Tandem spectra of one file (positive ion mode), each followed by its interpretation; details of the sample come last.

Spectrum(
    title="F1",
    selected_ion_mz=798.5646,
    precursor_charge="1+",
    peaks=[(798.5618,999,"C44H81NO9P+ (precursor)"),(780.5569,503,"C44H79NO8P+ (loss of H2O)"),(391.2836,142,"C24H39O4+"),(184.0727,120,"C5H15NO4P+"),(149.0222,17),(167.0324,11)]
)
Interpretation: Likely formula C44H80NO9P ([M+H]+, ion C44H81NO9P+). Retention time: 5.0 min.

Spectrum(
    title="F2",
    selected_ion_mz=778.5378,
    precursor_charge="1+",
    peaks=[(778.5405,999,"C44H77NO8P+ (precursor)"),(184.0731,156,"C5H15NO4P+"),(355.0713,24,"C19H16O5P+"),(743.1905,23),(373.1009,22),(371.1026,21,"C20H20O5P+"),(357.0677,20),(431.0856,17),(447.1198,17),(372.1040,15),(356.0752,14),(505.1062,14),(281.0527,13),(341.0182,12),(429.0958,11),(343.0153,11),(445.1161,9),(342.0209,8),(283.0487,7),(430.0889,6),(521.1428,6),(282.0518,6),(446.1205,6),(223.0658,6),(504.1079,5)]
)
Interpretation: Level 3: PC 36:6 | C44H76NO8P | [M+H]+. Retention time: 5.4 min.

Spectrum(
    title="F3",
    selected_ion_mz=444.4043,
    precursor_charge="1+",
    peaks=[(427.3787,999,"C26H51O4+ (loss of NH3)"),(185.1170,688,"C10H17O3+"),(444.4018,298,"C26H54NO4+ (precursor)"),(315.2530,129,"C18H35O4+"),(139.1112,114,"C9H15O+"),(345.3157,60,"C24H41O+ (loss of C2H13NO3)"),(297.2371,57),(395.3570,52),(203.1273,48,"C10H19O4+"),(279.2265,27),(409.4036,26),(409.3705,24),(57.0735,24),(297.2504,21)]
)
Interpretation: Likely formula C26H50O4 ([M+NH4]+, ion C26H54NO4+). Retention time: 5.5 min.
Possible structures for C26H50O4 [M+NH4]+ (probability): Dioctyl sebacate, CCCCCCCCOC(=O)CCCCCCCCC(=O)OCCCCCCCC: 30%; bis (2ethylhexyl) sebacate, CCCCC(CC)COC(=O)CCCCCCCCC(=O)OCC(CC)CCCC: 9%; bis(6-methylheptyl) decanedioate, CC(C)CCCCCOC(=O)CCCCCCCCC(=O)OCCCCCC(C)C: 7%; other: 54%

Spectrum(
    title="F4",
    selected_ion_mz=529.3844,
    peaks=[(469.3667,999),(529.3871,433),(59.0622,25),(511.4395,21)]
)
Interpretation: No annotation. Retention time: 5.7 min.

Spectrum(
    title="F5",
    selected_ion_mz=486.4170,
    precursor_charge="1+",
    peaks=[(469.3895,999,"C28H53O5+ (loss of NH3)"),(486.4164,977,"C28H56NO5+ (precursor)"),(253.2887,373,"C18H37+"),(353.3064,343,"C22H41O3+"),(199.0965,143,"C10H15O4+"),(169.1953,65,"C12H25+"),(71.0871,64),(85.1006,56,"C6H13+"),(57.0731,54),(101.0231,47,"C4H5O3+"),(183.2104,44,"C13H27+"),(99.1201,31),(211.2412,31),(197.2237,31),(141.1620,29),(155.1804,21),(127.1463,21),(113.1310,20)]
)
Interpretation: Likely formula C28H52O5 ([M+NH4]+, ion C28H56NO5+). Retention time: 5.8 min.

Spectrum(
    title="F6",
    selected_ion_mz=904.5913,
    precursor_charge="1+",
    peaks=[(627.5344,999,"C41H71O4+"),(904.5867,223,"C47H87NO13P+ (precursor)"),(887.5636,183,"C47H84O13P+ (loss of NH3)"),(341.3053,50,"C21H41O3+")]
)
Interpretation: Likely formula C47H83O13P ([M+NH4]+, ion C47H87NO13P+). Class: Glycerophospholipids. Retention time: 5.9 min.

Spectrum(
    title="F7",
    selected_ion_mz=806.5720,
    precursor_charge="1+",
    peaks=[(806.5676,999,"C46H81NO8P+ (precursor)"),(184.0728,204,"C5H15NO4P+"),(803.9975,49),(125.0001,19,"C2H6O4P+"),(496.3401,15),(184.9623,12),(184.8563,11),(185.1681,10),(86.0976,9),(550.3287,8),(623.5028,7),(185.0669,6),(478.3281,6)]
)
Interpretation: Lipid: PC 38:6 (C46H80NO8P, [M+H]+). Retention time: 6.1 min.

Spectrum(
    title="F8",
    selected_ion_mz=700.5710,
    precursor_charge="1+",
    peaks=[(682.5636,999,"C40H76NO7+ (loss of H2O)"),(520.5084,482,"C34H66NO2+"),(700.5730,436,"C40H78NO8+ (precursor)"),(264.2690,340,"C18H34N+"),(502.4997,110,"C34H64NO+"),(538.5209,64,"C34H68NO3+"),(282.2813,36),(252.2689,28),(504.5151,21)]
)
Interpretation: [M+H]+ of HexCer 18:1;O2/16:0, C40H77NO8 (rule-based lipid annotation). Retention time: 6.2 min.

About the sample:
Method: positive mode
Run type: pooled QC
Study: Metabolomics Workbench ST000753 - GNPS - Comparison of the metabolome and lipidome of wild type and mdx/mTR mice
